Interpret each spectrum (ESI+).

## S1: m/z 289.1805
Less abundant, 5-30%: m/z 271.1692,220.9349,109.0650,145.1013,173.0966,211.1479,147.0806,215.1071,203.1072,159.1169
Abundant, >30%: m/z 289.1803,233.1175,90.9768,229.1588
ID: Ion formula C18H25O3+; adduct and structure open. tR 188 s.
Peak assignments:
- 289.1803: C18H25O3+ precursor
- 271.1692: C18H23O2+ loss of H2O
- 233.1175: C14H17O3+ loss of C4H8
- 229.1588: C16H21O+ loss of C2H4O2
- 215.1071: C14H15O2+ loss of C4H10O
- 211.1479: C16H19+ loss of C2H6O3
- 203.1072: C13H15O2+ loss of C5H10O
- 173.0966: C12H13O+
- 159.1169: C12H15+
- 147.0806: C10H11O+
- 145.1013: C11H13+
- 109.0650: C7H9O+

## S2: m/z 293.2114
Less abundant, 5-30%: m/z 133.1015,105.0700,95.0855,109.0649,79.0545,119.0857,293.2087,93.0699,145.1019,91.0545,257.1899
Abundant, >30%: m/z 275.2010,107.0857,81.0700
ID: Ion formula C18H29O3+; adduct and structure open. Likely class: Fatty Acyls. tR 209 s.
Peak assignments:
- 293.2087: C18H29O3+ precursor
- 275.2010: C18H27O2+ loss of H2O
- 257.1899: C18H25O+ loss of 2 H2O
- 145.1019: C11H13+
- 133.1015: C10H13+
- 119.0857: C9H11+
- 109.0649: C7H9O+
- 107.0857: C8H11+
- 105.0700: C8H9+
- 95.0855: C7H11+
- 93.0699: C7H9+
- 91.0545: C7H7+
- 81.0700: C6H9+
- 79.0545: C6H7+

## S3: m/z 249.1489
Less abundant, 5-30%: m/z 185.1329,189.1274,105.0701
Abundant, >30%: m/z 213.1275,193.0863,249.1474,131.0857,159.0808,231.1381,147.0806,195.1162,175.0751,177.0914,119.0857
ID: C15H21O3+; most likely C15H20O3 as [M+H]+. No structure assigned. tR 199 s.
Peak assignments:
- 249.1474: C15H21O3+ precursor
- 231.1381: C15H19O2+ loss of H2O
- 213.1275: C15H17O+ loss of 2 H2O
- 195.1162: C15H15+ loss of 3 H2O
- 193.0863: C11H13O3+ loss of C4H8
- 189.1274: C13H17O+ loss of C2H4O2
- 185.1329: C14H17+ loss of CH2O2 + H2O
- 177.0914: C11H13O2+ loss of C4H8O
- 175.0751: C11H11O2+ loss of C4H10O
- 159.0808: C11H11O+ loss of C4H10O2
- 147.0806: C10H11O+
- 131.0857: C10H11+
- 119.0857: C9H11+
- 105.0701: C8H9+

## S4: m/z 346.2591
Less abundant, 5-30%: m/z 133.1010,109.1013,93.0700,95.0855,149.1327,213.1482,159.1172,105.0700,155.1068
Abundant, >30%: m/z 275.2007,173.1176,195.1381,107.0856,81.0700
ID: C18H36NO5+; most likely C18H32O5 as [M+NH4]+. No structure assigned. Likely class: Fatty Acyls. tR 208 s.
Peak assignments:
- 275.2007: C18H27O2+ loss of H9NO3
- 213.1482: C12H21O3+
- 173.1176: C9H17O3+
- 159.1172: C12H15+
- 155.1068: C9H15O2+
- 149.1327: C11H17+
- 133.1010: C10H13+
- 109.1013: C8H13+
- 107.0856: C8H11+
- 105.0700: C8H9+
- 95.0855: C7H11+
- 93.0700: C7H9+
- 81.0700: C6H9+

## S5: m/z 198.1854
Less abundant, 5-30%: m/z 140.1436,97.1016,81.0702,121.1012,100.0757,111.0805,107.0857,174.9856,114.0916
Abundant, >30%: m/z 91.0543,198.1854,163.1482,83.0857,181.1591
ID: Ion formula C12H24NO+; adduct and structure open. tR 205 s.
Peak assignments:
- 198.1854: C12H24NO+ precursor
- 181.1591: C12H21O+ loss of NH3
- 163.1482: C12H19+ loss of H2O + NH3
- 140.1436: C9H18N+ loss of C3H6O
- 121.1012: C9H13+ loss of C3H11NO
- 114.0916: C6H12NO+ loss of C6H12
- 111.0805: C7H11O+ loss of C5H13N
- 107.0857: C8H11+ loss of C4H13NO
- 100.0757: C5H10NO+ loss of C7H14
- 97.1016: C7H13+
- 91.0543: C7H7+
- 83.0857: C6H11+
- 81.0702: C6H9+

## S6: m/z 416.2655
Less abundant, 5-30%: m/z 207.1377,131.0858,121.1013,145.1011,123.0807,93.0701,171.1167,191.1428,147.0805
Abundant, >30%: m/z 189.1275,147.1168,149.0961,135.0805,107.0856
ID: C21H38NO7+; most likely C21H34O7 as [M+NH4]+. No structure assigned. tR 181 s.
Peak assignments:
- 207.1377: C13H19O2+
- 191.1428: C13H19O+
- 189.1275: C13H17O+
- 171.1167: C13H15+
- 149.0961: C10H13O+
- 147.1168: C11H15+
- 147.0805: C10H11O+
- 145.1011: C11H13+
- 135.0805: C9H11O+
- 131.0858: C10H11+
- 123.0807: C8H11O+
- 121.1013: C9H13+
- 107.0856: C8H11+
- 93.0701: C7H9+

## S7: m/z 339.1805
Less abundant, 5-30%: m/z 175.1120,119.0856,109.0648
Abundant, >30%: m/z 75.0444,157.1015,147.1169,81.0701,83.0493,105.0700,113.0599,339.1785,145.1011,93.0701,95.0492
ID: Ion formula C18H27O6+; adduct and structure open. tR 195 s.
Peak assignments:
- 339.1785: C18H27O6+ precursor
- 175.1120: C12H15O+
- 157.1015: C12H13+
- 147.1169: C11H15+
- 145.1011: C11H13+
- 119.0856: C9H11+
- 113.0599: C6H9O2+
- 109.0648: C7H9O+
- 105.0700: C8H9+
- 95.0492: C6H7O+
- 93.0701: C7H9+
- 83.0493: C5H7O+
- 81.0701: C6H9+
- 75.0444: C3H7O2+

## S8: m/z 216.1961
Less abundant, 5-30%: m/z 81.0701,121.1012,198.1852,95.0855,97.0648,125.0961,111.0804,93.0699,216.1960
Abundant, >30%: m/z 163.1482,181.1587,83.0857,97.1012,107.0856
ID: Ion formula C12H26NO2+; adduct and structure open. tR 204 s.
Peak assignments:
- 216.1960: C12H26NO2+ precursor
- 198.1852: C12H24NO+ loss of H2O
- 181.1587: C12H21O+ loss of H2O + NH3
- 163.1482: C12H19+ loss of 2 H2O + NH3
- 121.1012: C9H13+ loss of C3H13NO2
- 111.0804: C7H11O+
- 107.0856: C8H11+
- 97.1012: C7H13+
- 97.0648: C6H9O+
- 95.0855: C7H11+
- 93.0699: C7H9+
- 83.0857: C6H11+
- 81.0701: C6H9+

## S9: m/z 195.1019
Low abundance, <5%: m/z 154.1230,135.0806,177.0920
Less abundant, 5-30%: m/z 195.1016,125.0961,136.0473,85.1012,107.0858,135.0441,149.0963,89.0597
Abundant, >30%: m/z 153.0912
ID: Ion formula C11H15O3+; adduct and structure open. tR 180 s.
Peak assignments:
- 195.1016: C11H15O3+ precursor
- 153.0912: C9H13O2+ loss of C2H2O
- 149.0963: C10H13O+ loss of CH2O2
- 135.0806: C9H11O+ loss of C2H4O2
- 135.0441: C8H7O2+ loss of C3H8O
- 125.0961: C8H13O+ loss of C3H2O2
- 107.0858: C8H11+ loss of C3H4O3

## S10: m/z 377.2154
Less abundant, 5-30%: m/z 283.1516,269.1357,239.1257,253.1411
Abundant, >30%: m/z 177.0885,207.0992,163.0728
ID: [M+H]+ of C14H28N6O6; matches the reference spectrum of COCN(CO)c1nc(N(COC)COC)nc(N(COC)COC)n1. Regioisomers cannot be ruled out by MS2. tR 186 s.
Peak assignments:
- 283.1516: C11H19N6O3+ loss of C3H10O3
- 207.0992: C8H11N6O+
- 177.0885: C7H9N6+
- 163.0728: C6H7N6+

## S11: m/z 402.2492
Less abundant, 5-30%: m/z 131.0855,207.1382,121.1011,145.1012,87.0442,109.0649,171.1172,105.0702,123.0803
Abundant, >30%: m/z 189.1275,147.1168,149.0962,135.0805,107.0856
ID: C20H36NO7+; most likely C20H32O7 as [M+NH4]+. No structure assigned. tR 189 s.
Peak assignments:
- 207.1382: C13H19O2+
- 189.1275: C13H17O+
- 171.1172: C13H15+
- 149.0962: C10H13O+
- 147.1168: C11H15+
- 145.1012: C11H13+
- 135.0805: C9H11O+
- 131.0855: C10H11+
- 123.0803: C8H11O+
- 121.1011: C9H13+
- 109.0649: C7H9O+
- 107.0856: C8H11+
- 105.0702: C8H9+
- 87.0442: C4H7O2+

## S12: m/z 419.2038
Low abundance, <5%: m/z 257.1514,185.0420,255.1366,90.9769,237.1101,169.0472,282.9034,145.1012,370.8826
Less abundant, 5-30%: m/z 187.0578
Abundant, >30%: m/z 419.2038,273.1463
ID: C21H32NaO7+; most likely C21H32O7 as [M+Na]+. No structure assigned. tR 195 s.
Peak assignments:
- 419.2038: C21H32NaO7+ precursor
- 273.1463: C15H22NaO3+
- 257.1514: C15H22NaO2+
- 255.1366: C15H20NaO2+
- 237.1101: C11H18NaO4+
- 187.0578: C6H12NaO5+
- 185.0420: C6H10NaO5+

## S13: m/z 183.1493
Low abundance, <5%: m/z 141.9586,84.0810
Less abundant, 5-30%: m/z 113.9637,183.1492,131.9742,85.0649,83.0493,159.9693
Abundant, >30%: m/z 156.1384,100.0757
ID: C10H19N2O+; most likely C10H18N2O as [M+H]+. No structure assigned. tR 182 s.
Peak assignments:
- 183.1492: C10H19N2O+ precursor
- 156.1384: C9H18NO+ loss of HCN
- 100.0757: C5H10NO+ loss of C5H9N
- 85.0649: C5H9O+ loss of C5H10N2
- 83.0493: C5H7O+

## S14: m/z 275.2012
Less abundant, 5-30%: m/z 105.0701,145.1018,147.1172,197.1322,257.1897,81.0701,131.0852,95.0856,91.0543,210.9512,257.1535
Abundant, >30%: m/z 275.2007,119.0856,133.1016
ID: Ion formula C18H27O2+; adduct and structure open. Likely class: Fatty Acyls. tR 209 s.
Peak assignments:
- 275.2007: C18H27O2+ precursor
- 257.1897: C18H25O+ loss of H2O
- 197.1322: C15H17+ loss of C3H10O2
- 147.1172: C11H15+
- 145.1018: C11H13+
- 133.1016: C10H13+
- 131.0852: C10H11+
- 119.0856: C9H11+
- 105.0701: C8H9+
- 95.0856: C7H11+
- 91.0543: C7H7+
- 81.0701: C6H9+

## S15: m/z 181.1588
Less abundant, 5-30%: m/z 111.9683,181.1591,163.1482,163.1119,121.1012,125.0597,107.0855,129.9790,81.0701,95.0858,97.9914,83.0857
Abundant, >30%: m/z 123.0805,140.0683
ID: Ion formula C12H21O+; adduct and structure open. tR 205 s.
Peak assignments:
- 181.1591: C12H21O+ precursor
- 163.1482: C12H19+ loss of H2O
- 123.0805: C8H11O+ loss of C4H10
- 121.1012: C9H13+ loss of C3H8O
- 107.0855: C8H11+ loss of C4H10O
- 95.0858: C7H11+ loss of C5H10O
- 83.0857: C6H11+ loss of C6H10O
- 81.0701: C6H9+

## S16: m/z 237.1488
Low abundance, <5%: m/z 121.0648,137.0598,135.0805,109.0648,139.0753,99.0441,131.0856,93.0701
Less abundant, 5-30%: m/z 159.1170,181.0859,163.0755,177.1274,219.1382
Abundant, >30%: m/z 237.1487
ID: Ion formula C14H21O3+; adduct and structure open. tR 201 s.
Peak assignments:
- 237.1487: C14H21O3+ precursor
- 219.1382: C14H19O2+ loss of H2O
- 181.0859: C10H13O3+ loss of C4H8
- 177.1274: C12H17O+ loss of C2H4O2
- 163.0755: C10H11O2+ loss of C4H10O
- 159.1170: C12H15+ loss of C2H6O3
- 139.0753: C8H11O2+ loss of C6H10O
- 137.0598: C8H9O2+
- 135.0805: C9H11O+
- 131.0856: C10H11+
- 121.0648: C8H9O+
- 109.0648: C7H9O+
- 99.0441: C5H7O2+
- 93.0701: C7H9+

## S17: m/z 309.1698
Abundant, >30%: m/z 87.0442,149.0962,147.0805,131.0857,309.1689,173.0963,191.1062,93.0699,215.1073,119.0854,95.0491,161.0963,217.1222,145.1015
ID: Ion formula C17H25O5+; adduct and structure open. tR 182 s.
Peak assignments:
- 309.1689: C17H25O5+ precursor
- 217.1222: C14H17O2+ loss of C3H8O3
- 215.1073: C14H15O2+ loss of C3H10O3
- 191.1062: C12H15O2+
- 173.0963: C12H13O+
- 161.0963: C11H13O+
- 149.0962: C10H13O+
- 147.0805: C10H11O+
- 145.1015: C11H13+
- 131.0857: C10H11+
- 119.0854: C9H11+
- 95.0491: C6H7O+
- 93.0699: C7H9+
- 87.0442: C4H7O2+

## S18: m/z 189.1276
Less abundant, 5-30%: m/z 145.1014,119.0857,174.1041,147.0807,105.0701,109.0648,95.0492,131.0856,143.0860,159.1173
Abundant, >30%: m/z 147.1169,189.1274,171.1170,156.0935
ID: Ion formula C13H17O+; adduct and structure open. tR 185 s.
Peak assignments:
- 189.1274: C13H17O+ precursor
- 174.1041: C12H14O+•
- 171.1170: C13H15+ loss of H2O
- 159.1173: C12H15+ loss of CH2O
- 156.0935: C12H12+•
- 147.1169: C11H15+ loss of C2H2O
- 147.0807: C10H11O+ loss of C3H6
- 145.1014: C11H13+ loss of C2H4O
- 143.0860: C11H11+ loss of C2H6O
- 131.0856: C10H11+ loss of C3H6O
- 119.0857: C9H11+ loss of C4H6O
- 109.0648: C7H9O+ loss of C6H8
- 105.0701: C8H9+ loss of C5H8O
- 95.0492: C6H7O+ loss of C7H10

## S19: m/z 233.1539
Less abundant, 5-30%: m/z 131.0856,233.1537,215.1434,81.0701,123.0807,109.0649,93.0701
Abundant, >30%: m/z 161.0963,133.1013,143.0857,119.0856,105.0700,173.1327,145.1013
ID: Ion formula C15H21O2+; adduct and structure open. tR 206 s.
Peak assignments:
- 233.1537: C15H21O2+ precursor
- 215.1434: C15H19O+ loss of H2O
- 173.1327: C13H17+ loss of C2H4O2
- 161.0963: C11H13O+ loss of C4H8O
- 145.1013: C11H13+ loss of C4H8O2
- 143.0857: C11H11+ loss of C4H10O2
- 133.1013: C10H13+
- 131.0856: C10H11+
- 123.0807: C8H11O+
- 119.0856: C9H11+
- 109.0649: C7H9O+
- 105.0700: C8H9+
- 93.0701: C7H9+
- 81.0701: C6H9+

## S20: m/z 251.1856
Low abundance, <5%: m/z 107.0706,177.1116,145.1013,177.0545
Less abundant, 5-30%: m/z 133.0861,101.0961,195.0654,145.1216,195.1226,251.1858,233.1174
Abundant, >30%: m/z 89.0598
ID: Tetraethyleneglycol monobutyl ether, C12H26O5, [M+H]+, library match (level 2). SMILES CCCCOCCOCCOCCOCCO. tR 181 s.
Peak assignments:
- 251.1858: C12H27O5+ precursor
- 195.1226: C8H19O5+ (piece *OCCOCCOCCOCCO)
- 177.1116: C8H17O4+ (piece *CCOCCOCCOCCO)
- 145.1216: C8H17O2+ (piece *CCOCCOCCCC)
- 133.0861: C6H13O3+ (piece *CCOCCOCCO)
- 107.0706: C4H11O3+ (piece *OCCOCCO)
- 101.0961: C6H13O+ (piece *CCOCCCC)
- 89.0598: C4H9O2+ (piece *CCOCCO)

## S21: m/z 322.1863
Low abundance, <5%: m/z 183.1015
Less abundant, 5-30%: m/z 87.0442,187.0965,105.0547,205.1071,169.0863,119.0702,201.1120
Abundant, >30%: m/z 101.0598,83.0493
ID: Ion formula C14H28NO7+; adduct and structure open. tR 201 s.
Peak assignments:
- 205.1071: C9H17O5+
- 201.1120: C10H17O4+
- 187.0965: C9H15O4+
- 169.0863: C9H13O3+
- 119.0702: C5H11O3+
- 105.0547: C4H9O3+
- 101.0598: C5H9O2+
- 87.0442: C4H7O2+
- 83.0493: C5H7O+

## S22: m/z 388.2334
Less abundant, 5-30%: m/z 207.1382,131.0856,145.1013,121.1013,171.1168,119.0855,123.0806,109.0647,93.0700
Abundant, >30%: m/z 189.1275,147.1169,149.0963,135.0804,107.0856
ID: Ion formula C19H34NO7+; adduct and structure open. tR 181 s.
Peak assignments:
- 207.1382: C13H19O2+
- 189.1275: C13H17O+
- 171.1168: C13H15+
- 149.0963: C10H13O+
- 147.1169: C11H15+
- 145.1013: C11H13+
- 135.0804: C9H11O+
- 131.0856: C10H11+
- 123.0806: C8H11O+
- 121.1013: C9H13+
- 119.0855: C9H11+
- 109.0647: C7H9O+
- 107.0856: C8H11+
- 93.0700: C7H9+

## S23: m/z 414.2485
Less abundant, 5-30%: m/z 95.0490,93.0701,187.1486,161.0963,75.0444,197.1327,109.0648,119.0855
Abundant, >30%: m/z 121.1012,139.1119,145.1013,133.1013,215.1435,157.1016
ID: C21H36NO7+; most likely C21H32O7 as [M+NH4]+. No structure assigned. tR 200 s.
Peak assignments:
- 215.1435: C15H19O+
- 197.1327: C15H17+
- 187.1486: C14H19+
- 161.0963: C11H13O+
- 157.1016: C12H13+
- 145.1013: C11H13+
- 139.1119: C9H15O+
- 133.1013: C10H13+
- 121.1012: C9H13+
- 119.0855: C9H11+
- 109.0648: C7H9O+
- 95.0490: C6H7O+
- 93.0701: C7H9+
- 75.0444: C3H7O2+

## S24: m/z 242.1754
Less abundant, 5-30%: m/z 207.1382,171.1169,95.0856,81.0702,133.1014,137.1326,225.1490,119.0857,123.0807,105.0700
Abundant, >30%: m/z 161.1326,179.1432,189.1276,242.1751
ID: Ion formula C13H24NO3+; adduct and structure open. tR 197 s.
Peak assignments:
- 242.1751: C13H24NO3+ precursor
- 225.1490: C13H21O3+ loss of NH3
- 207.1382: C13H19O2+ loss of H2O + NH3
- 189.1276: C13H17O+ loss of 2 H2O + NH3
- 179.1432: C12H19O+ loss of CH5NO2
- 171.1169: C13H15+ loss of H9NO3
- 161.1326: C12H17+ loss of CH7NO3
- 137.1326: C10H17+
- 133.1014: C10H13+
- 123.0807: C8H11O+
- 119.0857: C9H11+
- 105.0700: C8H9+
- 95.0856: C7H11+
- 81.0702: C6H9+

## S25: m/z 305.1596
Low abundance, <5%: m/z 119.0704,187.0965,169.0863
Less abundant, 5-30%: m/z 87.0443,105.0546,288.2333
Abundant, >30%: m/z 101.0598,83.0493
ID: C14H25O7+; most likely C14H24O7 as [M+H]+. No structure assigned. tR 201 s.
Peak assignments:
- 119.0704: C5H11O3+
- 105.0546: C4H9O3+
- 101.0598: C5H9O2+
- 87.0443: C4H7O2+
- 83.0493: C5H7O+

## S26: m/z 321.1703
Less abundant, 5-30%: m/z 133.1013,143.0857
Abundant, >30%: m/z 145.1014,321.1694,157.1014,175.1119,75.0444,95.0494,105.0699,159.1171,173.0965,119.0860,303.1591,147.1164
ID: Ion formula C18H25O5+; adduct and structure open. tR 196 s.
Peak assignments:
- 321.1694: C18H25O5+ precursor
- 303.1591: C18H23O4+ loss of H2O
- 175.1119: C12H15O+
- 173.0965: C12H13O+
- 159.1171: C12H15+
- 157.1014: C12H13+
- 147.1164: C11H15+
- 145.1014: C11H13+
- 143.0857: C11H11+
- 133.1013: C10H13+
- 119.0860: C9H11+
- 105.0699: C8H9+
- 95.0494: C6H7O+
- 75.0444: C3H7O2+

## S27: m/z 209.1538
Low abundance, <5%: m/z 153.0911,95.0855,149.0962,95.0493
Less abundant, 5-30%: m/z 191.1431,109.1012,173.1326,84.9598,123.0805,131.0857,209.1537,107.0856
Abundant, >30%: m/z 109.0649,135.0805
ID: C13H21O2+; most likely C13H20O2 as [M+H]+. No structure assigned. tR 198 s.
Peak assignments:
- 209.1537: C13H21O2+ precursor
- 191.1431: C13H19O+ loss of H2O
- 173.1326: C13H17+ loss of 2 H2O
- 153.0911: C9H13O2+ loss of C4H8
- 135.0805: C9H11O+ loss of C4H10O
- 131.0857: C10H11+ loss of C3H10O2
- 123.0805: C8H11O+ loss of C5H10O
- 109.1012: C8H13+
- 109.0649: C7H9O+
- 107.0856: C8H11+

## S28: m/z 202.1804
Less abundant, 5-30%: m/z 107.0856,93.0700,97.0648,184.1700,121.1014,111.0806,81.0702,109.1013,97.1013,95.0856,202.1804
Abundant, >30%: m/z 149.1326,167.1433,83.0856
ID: Ion formula C11H24NO2+; adduct and structure open. tR 189 s.
Peak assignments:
- 202.1804: C11H24NO2+ precursor
- 184.1700: C11H22NO+ loss of H2O
- 167.1433: C11H19O+ loss of H2O + NH3
- 149.1326: C11H17+ loss of 2 H2O + NH3
- 121.1014: C9H13+ loss of C2H11NO2
- 111.0806: C7H11O+ loss of C4H13NO
- 109.1013: C8H13+ loss of C3H11NO2
- 107.0856: C8H11+ loss of C3H13NO2
- 97.1013: C7H13+
- 97.0648: C6H9O+
- 95.0856: C7H11+
- 93.0700: C7H9+
- 83.0856: C6H11+
- 81.0702: C6H9+

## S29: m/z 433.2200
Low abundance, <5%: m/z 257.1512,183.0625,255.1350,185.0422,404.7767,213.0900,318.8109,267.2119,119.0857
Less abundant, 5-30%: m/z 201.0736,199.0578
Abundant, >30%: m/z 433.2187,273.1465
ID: C22H34NaO7+; most likely C22H34O7 as [M+Na]+. No structure assigned. tR 204 s.
Peak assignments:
- 433.2187: C22H34NaO7+ precursor
- 273.1465: C15H22NaO3+
- 267.2119: C20H27+
- 257.1512: C15H22NaO2+
- 255.1350: C15H20NaO2+
- 201.0736: C7H14NaO5+
- 199.0578: C7H12NaO5+
- 185.0422: C6H10NaO5+
- 183.0625: C7H12NaO4+

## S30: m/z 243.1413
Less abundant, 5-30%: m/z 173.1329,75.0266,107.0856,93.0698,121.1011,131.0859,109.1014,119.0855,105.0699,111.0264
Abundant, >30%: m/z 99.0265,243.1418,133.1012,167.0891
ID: Ion formula C13H23O2S+; adduct and structure open. tR 195 s.
Peak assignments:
- 243.1418: C13H23O2S+ precursor
- 173.1329: C13H17+ loss of H6O2S
- 167.0891: C10H15S+ loss of C3H8O2
- 133.1012: C10H13+
- 131.0859: C10H11+
- 121.1011: C9H13+
- 119.0855: C9H11+
- 111.0264: C6H7S+
- 109.1014: C8H13+
- 107.0856: C8H11+
- 105.0699: C8H9+
- 99.0265: C5H7S+
- 93.0698: C7H9+
- 75.0266: C3H7S+

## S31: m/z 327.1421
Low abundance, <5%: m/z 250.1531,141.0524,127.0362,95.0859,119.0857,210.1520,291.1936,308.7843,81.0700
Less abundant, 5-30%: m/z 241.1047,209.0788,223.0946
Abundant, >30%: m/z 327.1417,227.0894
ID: C14H24NaO7+; most likely C14H24O7 as [M+Na]+. No structure assigned. tR 200 s.
Peak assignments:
- 327.1417: C14H24NaO7+ precursor
- 241.1047: C10H18NaO5+ loss of C4H6O2
- 227.0894: C9H16NaO5+
- 223.0946: C10H16NaO4+
- 209.0788: C9H14NaO4+
- 141.0524: C5H10NaO3+
- 127.0362: C4H8NaO3+
- 119.0857: C9H11+
- 95.0859: C7H11+

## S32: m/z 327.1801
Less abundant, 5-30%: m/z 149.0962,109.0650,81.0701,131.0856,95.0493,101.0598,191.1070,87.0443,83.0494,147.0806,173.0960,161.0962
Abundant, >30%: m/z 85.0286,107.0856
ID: Ion formula C17H27O6+; adduct and structure open. tR 185 s.
Peak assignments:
- 191.1070: C12H15O2+
- 173.0960: C12H13O+
- 161.0962: C11H13O+
- 149.0962: C10H13O+
- 147.0806: C10H11O+
- 131.0856: C10H11+
- 109.0650: C7H9O+
- 107.0856: C8H11+
- 101.0598: C5H9O2+
- 95.0493: C6H7O+
- 87.0443: C4H7O2+
- 85.0286: C4H5O2+
- 83.0494: C5H7O+
- 81.0701: C6H9+

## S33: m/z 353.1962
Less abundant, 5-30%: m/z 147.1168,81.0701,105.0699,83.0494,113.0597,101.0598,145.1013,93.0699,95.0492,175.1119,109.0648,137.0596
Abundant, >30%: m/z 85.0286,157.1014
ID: Tentative composition C19H29O6+. tR 206 s.
Peak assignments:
- 175.1119: C12H15O+
- 157.1014: C12H13+
- 147.1168: C11H15+
- 145.1013: C11H13+
- 137.0596: C8H9O2+
- 113.0597: C6H9O2+
- 109.0648: C7H9O+
- 105.0699: C8H9+
- 101.0598: C5H9O2+
- 95.0492: C6H7O+
- 93.0699: C7H9+
- 85.0286: C4H5O2+
- 83.0494: C5H7O+
- 81.0701: C6H9+

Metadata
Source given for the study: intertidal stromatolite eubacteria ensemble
Acquired on: Q Exactive
Preparation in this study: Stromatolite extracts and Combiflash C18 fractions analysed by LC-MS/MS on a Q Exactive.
Sample metadata: setting: intertidal pool
Dataset: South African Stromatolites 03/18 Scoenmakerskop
